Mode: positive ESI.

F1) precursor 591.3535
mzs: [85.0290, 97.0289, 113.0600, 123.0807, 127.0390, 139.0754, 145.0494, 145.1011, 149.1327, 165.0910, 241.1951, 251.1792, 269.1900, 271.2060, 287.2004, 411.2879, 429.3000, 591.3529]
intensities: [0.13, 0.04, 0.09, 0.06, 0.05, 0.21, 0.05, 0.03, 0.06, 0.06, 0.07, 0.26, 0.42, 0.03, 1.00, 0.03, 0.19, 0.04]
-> The ion is C33H51O9+. Observed at 308 s.
Peak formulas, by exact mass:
  85.0290 = C4H5O2+
  97.0289 = C5H5O2+
  113.0600 = C6H9O2+
  123.0807 = C8H11O+
  127.0390 = C6H7O3+
  139.0754 = C8H11O2+
  145.0494 = C6H9O4+
  149.1327 = C11H17+
  165.0910 = C10H13O2+
  241.1951 = C18H25+
  251.1792 = C19H23+
  269.1900 = C19H25O+
  287.2004 = C19H27O2+
  429.3000 = C27H41O4+
  591.3529 = C33H51O9+ (precursor)

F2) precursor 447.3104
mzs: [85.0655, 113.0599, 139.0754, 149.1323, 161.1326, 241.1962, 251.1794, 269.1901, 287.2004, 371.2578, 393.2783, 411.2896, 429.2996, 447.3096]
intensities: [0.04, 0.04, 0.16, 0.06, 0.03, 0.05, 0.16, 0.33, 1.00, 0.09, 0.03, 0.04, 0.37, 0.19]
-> The ion is C27H43O5+. Observed at 298 s.
Peak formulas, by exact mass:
  113.0599 = C6H9O2+
  139.0754 = C8H11O2+
  149.1323 = C11H17+
  241.1962 = C18H25+
  269.1901 = C19H25O+
  287.2004 = C19H27O2+
  371.2578 = C24H35O3+ (C3H8O2 lost)
  429.2996 = C27H41O4+ (H2O lost)
  447.3096 = C27H43O5+ (precursor)

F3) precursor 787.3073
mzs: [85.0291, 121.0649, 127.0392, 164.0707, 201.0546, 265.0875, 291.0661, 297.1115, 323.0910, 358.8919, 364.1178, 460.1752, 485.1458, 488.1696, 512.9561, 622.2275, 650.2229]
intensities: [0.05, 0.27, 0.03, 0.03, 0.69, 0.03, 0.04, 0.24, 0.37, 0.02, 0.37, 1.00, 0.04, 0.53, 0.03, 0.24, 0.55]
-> Ion C42H47N2O13+, likely [M+H]+ of C42H46N2O13; structure open. Observed at 305 s.
Peak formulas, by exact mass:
  85.0291 = C4H5O2+
  121.0649 = C8H9O+
  201.0546 = C12H9O3+
  297.1115 = C18H17O4+
  323.0910 = C19H15O5+
  364.1178 = C21H18NO5+
  460.1752 = C27H26NO6+
  485.1458 = C25H25O10+
  488.1696 = C28H26NO7+
  622.2275 = C33H36NO11+
  650.2229 = C34H36NO12+

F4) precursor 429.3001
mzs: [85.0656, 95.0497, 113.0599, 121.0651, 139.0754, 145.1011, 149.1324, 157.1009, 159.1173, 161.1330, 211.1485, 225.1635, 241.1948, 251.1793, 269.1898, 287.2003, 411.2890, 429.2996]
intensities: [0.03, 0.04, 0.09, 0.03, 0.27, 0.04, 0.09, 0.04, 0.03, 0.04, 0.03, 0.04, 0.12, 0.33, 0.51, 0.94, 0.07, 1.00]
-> The ion is C27H41O4+. May be an in-source fragment of F1. Observed at 306 s.
Peak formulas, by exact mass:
  95.0497 = C6H7O+
  113.0599 = C6H9O2+
  139.0754 = C8H11O2+
  149.1324 = C11H17+
  225.1635 = C17H21+
  241.1948 = C18H25+
  251.1793 = C19H23+
  269.1898 = C19H25O+
  287.2003 = C19H27O2+
  411.2890 = C27H39O3+ (H2O lost)
  429.2996 = C27H41O4+ (precursor)

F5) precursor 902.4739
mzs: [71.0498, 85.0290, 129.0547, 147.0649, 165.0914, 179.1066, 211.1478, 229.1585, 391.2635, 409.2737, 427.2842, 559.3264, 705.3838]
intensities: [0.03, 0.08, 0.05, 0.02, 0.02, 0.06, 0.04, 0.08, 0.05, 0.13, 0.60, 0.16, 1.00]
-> Ion C44H72NO18+, likely [M+NH4]+ of C44H68O18; structure open. Class: Steroids and steroid derivatives. Observed at 292 s.
Peak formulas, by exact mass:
  85.0290 = C4H5O2+
  129.0547 = C6H9O3+
  179.1066 = C11H15O2+
  211.1478 = C16H19+
  229.1585 = C16H21O+
  391.2635 = C27H35O2+
  409.2737 = C27H37O3+
  427.2842 = C27H39O4+
  559.3264 = C32H47O8+
  705.3838 = C38H57O12+

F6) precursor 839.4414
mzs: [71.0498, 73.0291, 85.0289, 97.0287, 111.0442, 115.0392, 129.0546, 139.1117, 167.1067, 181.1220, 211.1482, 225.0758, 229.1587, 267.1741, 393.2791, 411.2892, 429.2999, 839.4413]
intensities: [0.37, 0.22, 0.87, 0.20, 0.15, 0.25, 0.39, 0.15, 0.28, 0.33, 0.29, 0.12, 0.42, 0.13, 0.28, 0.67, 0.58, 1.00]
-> Ion C43H67O16+, likely [M+H]+ of C43H66O16; structure open. Class: Steroids and steroid derivatives. Observed at 292 s.
Peak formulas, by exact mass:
  71.0498 = C4H7O+
  73.0291 = C3H5O2+
  85.0289 = C4H5O2+
  97.0287 = C5H5O2+
  111.0442 = C6H7O2+
  115.0392 = C5H7O3+
  129.0546 = C6H9O3+
  139.1117 = C9H15O+
  167.1067 = C10H15O2+
  181.1220 = C11H17O2+
  211.1482 = C16H19+
  225.0758 = C11H13O5+
  229.1587 = C16H21O+
  267.1741 = C19H23O+
  393.2791 = C27H37O2+
  411.2892 = C27H39O3+
  429.2999 = C27H41O4+
  839.4413 = C43H67O16+ (precursor)

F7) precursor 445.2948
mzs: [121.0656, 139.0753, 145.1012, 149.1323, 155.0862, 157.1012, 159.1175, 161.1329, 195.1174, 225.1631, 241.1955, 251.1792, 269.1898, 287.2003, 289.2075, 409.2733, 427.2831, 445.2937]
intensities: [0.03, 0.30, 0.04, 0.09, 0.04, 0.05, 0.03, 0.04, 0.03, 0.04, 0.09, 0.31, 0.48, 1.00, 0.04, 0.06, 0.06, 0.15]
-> The ion is C27H41O5+. Observed at 322 s.
Peak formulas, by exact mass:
  139.0753 = C8H11O2+
  145.1012 = C11H13+
  149.1323 = C11H17+
  157.1012 = C12H13+
  225.1631 = C17H21+
  241.1955 = C18H25+
  251.1792 = C19H23+
  269.1898 = C19H25O+
  287.2003 = C19H27O2+
  409.2733 = C27H37O3+ (2 H2O lost)
  427.2831 = C27H39O4+ (H2O lost)
  445.2937 = C27H41O5+ (precursor)

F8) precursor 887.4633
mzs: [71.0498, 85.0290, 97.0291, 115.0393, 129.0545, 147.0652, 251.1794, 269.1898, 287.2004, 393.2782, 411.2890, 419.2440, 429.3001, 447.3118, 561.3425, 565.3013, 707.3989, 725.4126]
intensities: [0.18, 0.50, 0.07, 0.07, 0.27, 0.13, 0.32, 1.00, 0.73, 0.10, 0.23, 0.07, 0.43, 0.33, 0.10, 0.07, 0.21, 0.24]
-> Ion C44H71O18+, likely [M+H]+ of C44H70O18; structure open. Class: Steroids and steroid derivatives. Observed at 298 s.
Peak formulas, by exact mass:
  71.0498 = C4H7O+
  85.0290 = C4H5O2+
  97.0291 = C5H5O2+
  115.0393 = C5H7O3+
  129.0545 = C6H9O3+
  147.0652 = C6H11O4+
  251.1794 = C19H23+
  269.1898 = C19H25O+
  287.2004 = C19H27O2+
  393.2782 = C27H37O2+
  411.2890 = C27H39O3+
  419.2440 = C24H35O6+
  429.3001 = C27H41O4+
  447.3118 = C27H43O5+
  561.3425 = C32H49O8+
  565.3013 = C30H45O10+
  707.3989 = C38H59O12+
  725.4126 = C38H61O13+

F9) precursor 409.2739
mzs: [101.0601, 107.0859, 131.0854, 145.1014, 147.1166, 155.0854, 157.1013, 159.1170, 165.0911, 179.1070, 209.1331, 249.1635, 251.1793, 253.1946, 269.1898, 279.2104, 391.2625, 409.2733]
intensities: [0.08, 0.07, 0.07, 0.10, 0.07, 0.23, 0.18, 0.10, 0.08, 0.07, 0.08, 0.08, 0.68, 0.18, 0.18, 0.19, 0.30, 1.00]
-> The ion is C27H37O3+. Observed at 312 s.
Peak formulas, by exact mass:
  101.0601 = C5H9O2+
  107.0859 = C8H11+
  131.0854 = C10H11+
  145.1014 = C11H13+
  147.1166 = C11H15+
  155.0854 = C12H11+
  157.1013 = C12H13+
  159.1170 = C12H15+
  165.0911 = C10H13O2+
  179.1070 = C11H15O2+
  209.1331 = C16H17+
  249.1635 = C19H21+
  251.1793 = C19H23+
  253.1946 = C19H25+
  269.1898 = C19H25O+
  279.2104 = C21H27+
  391.2625 = C27H35O2+ (H2O lost)
  409.2733 = C27H37O3+ (precursor)

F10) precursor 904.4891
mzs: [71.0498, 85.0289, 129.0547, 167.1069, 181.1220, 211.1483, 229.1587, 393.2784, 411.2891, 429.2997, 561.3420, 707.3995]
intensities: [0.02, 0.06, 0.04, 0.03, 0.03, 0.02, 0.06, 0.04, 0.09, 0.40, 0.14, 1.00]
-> Ion C44H74NO18+, likely [M+NH4]+ of C44H70O18; structure open. Class: Steroids and steroid derivatives. Observed at 294 s.
Peak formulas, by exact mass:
  85.0289 = C4H5O2+
  129.0547 = C6H9O3+
  229.1587 = C16H21O+
  411.2891 = C27H39O3+
  429.2997 = C27H41O4+
  561.3420 = C32H49O8+
  707.3995 = C38H59O12+

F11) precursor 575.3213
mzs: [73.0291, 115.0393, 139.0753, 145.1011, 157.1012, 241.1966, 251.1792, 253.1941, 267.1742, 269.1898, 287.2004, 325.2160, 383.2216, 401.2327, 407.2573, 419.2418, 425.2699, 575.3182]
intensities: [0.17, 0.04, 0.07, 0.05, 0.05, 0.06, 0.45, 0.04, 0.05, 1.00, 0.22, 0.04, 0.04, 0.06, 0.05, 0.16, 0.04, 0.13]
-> The ion is C32H47O9+. Observed at 304 s.
Peak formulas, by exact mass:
  73.0291 = C3H5O2+
  115.0393 = C5H7O3+
  139.0753 = C8H11O2+
  145.1011 = C11H13+
  157.1012 = C12H13+
  251.1792 = C19H23+
  267.1742 = C19H23O+
  269.1898 = C19H25O+
  287.2004 = C19H27O2+
  383.2216 = C24H31O4+
  401.2327 = C24H33O5+
  407.2573 = C27H35O3+
  419.2418 = C24H35O6+
  425.2699 = C27H37O4+
  575.3182 = C32H47O9+ (precursor)

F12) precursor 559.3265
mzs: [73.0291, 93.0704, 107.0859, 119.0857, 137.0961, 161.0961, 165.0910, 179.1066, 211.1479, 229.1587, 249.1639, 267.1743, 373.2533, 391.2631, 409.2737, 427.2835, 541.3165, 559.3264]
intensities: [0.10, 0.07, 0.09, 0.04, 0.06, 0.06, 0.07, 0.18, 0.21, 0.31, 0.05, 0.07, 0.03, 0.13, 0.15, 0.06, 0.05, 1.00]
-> The ion is C32H47O8+. Observed at 292 s.
Peak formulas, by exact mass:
  73.0291 = C3H5O2+
  93.0704 = C7H9+
  107.0859 = C8H11+
  119.0857 = C9H11+
  137.0961 = C9H13O+
  161.0961 = C11H13O+
  165.0910 = C10H13O2+
  179.1066 = C11H15O2+
  211.1479 = C16H19+
  229.1587 = C16H21O+
  249.1639 = C19H21+
  267.1743 = C19H23O+
  391.2631 = C27H35O2+
  409.2737 = C27H37O3+
  427.2835 = C27H39O4+
  541.3165 = C32H45O7+ (H2O lost)
  559.3264 = C32H47O8+ (precursor)

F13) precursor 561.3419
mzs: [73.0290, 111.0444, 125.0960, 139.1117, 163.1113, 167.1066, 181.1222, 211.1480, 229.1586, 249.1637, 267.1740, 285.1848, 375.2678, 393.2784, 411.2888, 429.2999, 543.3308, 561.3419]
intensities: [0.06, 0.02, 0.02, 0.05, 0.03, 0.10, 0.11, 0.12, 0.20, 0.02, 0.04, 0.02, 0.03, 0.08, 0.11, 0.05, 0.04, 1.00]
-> The ion is C32H49O8+. Observed at 294 s.
Peak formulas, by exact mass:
  73.0290 = C3H5O2+
  111.0444 = C6H7O2+
  125.0960 = C8H13O+
  139.1117 = C9H15O+
  163.1113 = C11H15O+
  167.1066 = C10H15O2+
  181.1222 = C11H17O2+
  211.1480 = C16H19+
  229.1586 = C16H21O+
  249.1637 = C19H21+
  267.1740 = C19H23O+
  285.1848 = C19H25O2+
  393.2784 = C27H37O2+
  411.2888 = C27H39O3+
  429.2999 = C27H41O4+
  543.3308 = C32H47O7+ (H2O lost)
  561.3419 = C32H49O8+ (precursor)

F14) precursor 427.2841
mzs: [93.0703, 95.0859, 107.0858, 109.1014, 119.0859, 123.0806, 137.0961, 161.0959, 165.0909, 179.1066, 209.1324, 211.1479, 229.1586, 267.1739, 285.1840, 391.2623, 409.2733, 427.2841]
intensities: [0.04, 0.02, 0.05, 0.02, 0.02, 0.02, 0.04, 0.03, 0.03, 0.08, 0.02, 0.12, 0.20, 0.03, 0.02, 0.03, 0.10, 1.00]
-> The ion is C27H39O4+. Possibly formed in the source. Observed at 292 s.
Peak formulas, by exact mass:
  93.0703 = C7H9+
  95.0859 = C7H11+
  107.0858 = C8H11+
  109.1014 = C8H13+
  119.0859 = C9H11+
  123.0806 = C8H11O+
  137.0961 = C9H13O+
  161.0959 = C11H13O+
  165.0909 = C10H13O2+
  179.1066 = C11H15O2+
  209.1324 = C16H17+
  211.1479 = C16H19+
  229.1586 = C16H21O+
  267.1739 = C19H23O+
  285.1840 = C19H25O2+
  391.2623 = C27H35O2+ (2 H2O lost)
  409.2733 = C27H37O3+ (H2O lost)
  427.2841 = C27H39O4+ (precursor)

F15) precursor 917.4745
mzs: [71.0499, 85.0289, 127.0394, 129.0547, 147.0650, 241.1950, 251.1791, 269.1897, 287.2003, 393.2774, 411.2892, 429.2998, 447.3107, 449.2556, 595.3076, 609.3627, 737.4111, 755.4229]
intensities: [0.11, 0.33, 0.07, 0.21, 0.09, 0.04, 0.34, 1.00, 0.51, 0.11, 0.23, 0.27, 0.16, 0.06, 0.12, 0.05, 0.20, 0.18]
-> Ion C45H73O19+, likely [M+H]+ of C45H72O19; structure open. Class: Steroids and steroid derivatives. Observed at 301 s.
Peak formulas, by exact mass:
  71.0499 = C4H7O+
  85.0289 = C4H5O2+
  127.0394 = C6H7O3+
  129.0547 = C6H9O3+
  147.0650 = C6H11O4+
  241.1950 = C18H25+
  251.1791 = C19H23+
  269.1897 = C19H25O+
  287.2003 = C19H27O2+
  393.2774 = C27H37O2+
  411.2892 = C27H39O3+
  429.2998 = C27H41O4+
  447.3107 = C27H43O5+
  449.2556 = C25H37O7+
  609.3627 = C33H53O10+
  737.4111 = C39H61O13+
  755.4229 = C39H63O14+

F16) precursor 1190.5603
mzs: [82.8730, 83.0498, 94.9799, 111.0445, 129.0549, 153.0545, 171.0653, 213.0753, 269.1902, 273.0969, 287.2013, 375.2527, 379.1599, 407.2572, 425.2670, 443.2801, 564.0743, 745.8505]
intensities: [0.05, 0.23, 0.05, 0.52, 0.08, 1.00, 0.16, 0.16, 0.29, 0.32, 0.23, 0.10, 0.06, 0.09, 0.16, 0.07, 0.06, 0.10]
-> The ion is C54H89NNaO26+. This ion alone may not settle the call. Observed at 321 s.
Peak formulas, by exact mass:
  83.0498 = C5H7O+
  111.0445 = C6H7O2+
  129.0549 = C6H9O3+
  153.0545 = C8H9O3+
  171.0653 = C8H11O4+
  213.0753 = C10H13O5+
  269.1902 = C19H25O+
  273.0969 = C12H17O7+
  287.2013 = C19H27O2+
  379.1599 = C16H27O10+
  443.2801 = C27H39O5+

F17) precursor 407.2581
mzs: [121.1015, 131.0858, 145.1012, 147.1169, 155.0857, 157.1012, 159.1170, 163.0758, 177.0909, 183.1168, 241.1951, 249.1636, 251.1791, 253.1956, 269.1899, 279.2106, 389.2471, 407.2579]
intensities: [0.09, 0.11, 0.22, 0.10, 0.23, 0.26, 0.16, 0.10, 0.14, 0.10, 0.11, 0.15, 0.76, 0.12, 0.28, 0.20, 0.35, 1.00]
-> The ion is C27H35O3+. Observed at 308 s.
Peak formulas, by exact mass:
  121.1015 = C9H13+
  131.0858 = C10H11+
  145.1012 = C11H13+
  147.1169 = C11H15+
  155.0857 = C12H11+
  157.1012 = C12H13+
  159.1170 = C12H15+
  163.0758 = C10H11O2+
  177.0909 = C11H13O2+
  183.1168 = C14H15+
  241.1951 = C18H25+
  249.1636 = C19H21+
  251.1791 = C19H23+
  253.1956 = C19H25+
  269.1899 = C19H25O+
  279.2106 = C21H27+
  389.2471 = C27H33O2+ (H2O lost)
  407.2579 = C27H35O3+ (precursor)

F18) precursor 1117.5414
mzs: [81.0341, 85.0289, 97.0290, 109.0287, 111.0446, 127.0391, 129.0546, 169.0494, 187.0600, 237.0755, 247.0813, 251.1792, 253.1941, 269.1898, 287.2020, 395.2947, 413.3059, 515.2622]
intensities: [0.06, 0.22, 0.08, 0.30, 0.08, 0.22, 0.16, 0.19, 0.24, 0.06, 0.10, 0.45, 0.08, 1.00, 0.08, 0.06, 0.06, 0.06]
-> The ion is C54H85O24+. Observed at 294 s.
Peak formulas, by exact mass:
  81.0341 = C5H5O+
  85.0289 = C4H5O2+
  97.0290 = C5H5O2+
  109.0287 = C6H5O2+
  111.0446 = C6H7O2+
  127.0391 = C6H7O3+
  129.0546 = C6H9O3+
  169.0494 = C8H9O4+
  187.0600 = C8H11O5+
  237.0755 = C12H13O5+
  247.0813 = C10H15O7+
  251.1792 = C19H23+
  253.1941 = C19H25+
  269.1898 = C19H25O+
  287.2020 = C19H27O2+
  395.2947 = C27H39O2+
  413.3059 = C27H41O3+
  515.2622 = C29H39O8+

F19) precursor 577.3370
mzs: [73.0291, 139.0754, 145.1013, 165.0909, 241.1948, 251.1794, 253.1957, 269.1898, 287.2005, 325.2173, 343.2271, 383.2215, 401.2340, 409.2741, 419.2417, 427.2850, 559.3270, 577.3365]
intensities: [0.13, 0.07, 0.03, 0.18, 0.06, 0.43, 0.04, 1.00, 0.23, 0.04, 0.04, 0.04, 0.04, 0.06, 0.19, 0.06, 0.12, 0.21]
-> The ion is C32H49O9+. Class: Steroids and steroid derivatives. Observed at 312 s.
Peak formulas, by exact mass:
  73.0291 = C3H5O2+
  139.0754 = C8H11O2+
  165.0909 = C10H13O2+
  241.1948 = C18H25+
  251.1794 = C19H23+
  269.1898 = C19H25O+
  287.2005 = C19H27O2+
  401.2340 = C24H33O5+
  409.2741 = C27H37O3+
  419.2417 = C24H35O6+
  427.2850 = C27H39O4+
  559.3270 = C32H47O8+ (H2O lost)
  577.3365 = C32H49O9+ (precursor)

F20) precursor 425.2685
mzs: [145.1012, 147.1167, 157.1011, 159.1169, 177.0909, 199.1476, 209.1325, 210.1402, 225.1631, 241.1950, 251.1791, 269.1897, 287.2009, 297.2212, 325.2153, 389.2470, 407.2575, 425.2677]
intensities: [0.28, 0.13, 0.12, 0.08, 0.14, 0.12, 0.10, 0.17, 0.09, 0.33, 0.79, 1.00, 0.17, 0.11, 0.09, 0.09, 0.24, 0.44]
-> The ion is C27H37O4+. Possibly an in-source product of F16. Observed at 319 s.
Peak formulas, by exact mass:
  145.1012 = C11H13+
  147.1167 = C11H15+
  157.1011 = C12H13+
  159.1169 = C12H15+
  177.0909 = C11H13O2+
  199.1476 = C15H19+
  209.1325 = C16H17+
  210.1402 = C16H18+•
  225.1631 = C17H21+
  241.1950 = C18H25+
  251.1791 = C19H23+
  269.1897 = C19H25O+
  287.2009 = C19H27O2+
  297.2212 = C21H29O+
  325.2153 = C22H29O2+
  389.2470 = C27H33O2+ (2 H2O lost)
  407.2575 = C27H35O3+ (H2O lost)
  425.2677 = C27H37O4+ (precursor)

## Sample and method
Sample origin: Sansevieria cylindrica
Acquired on: Orbitrap Fusion
Setting: botanical garden, adult live plants
Material: leaf
Data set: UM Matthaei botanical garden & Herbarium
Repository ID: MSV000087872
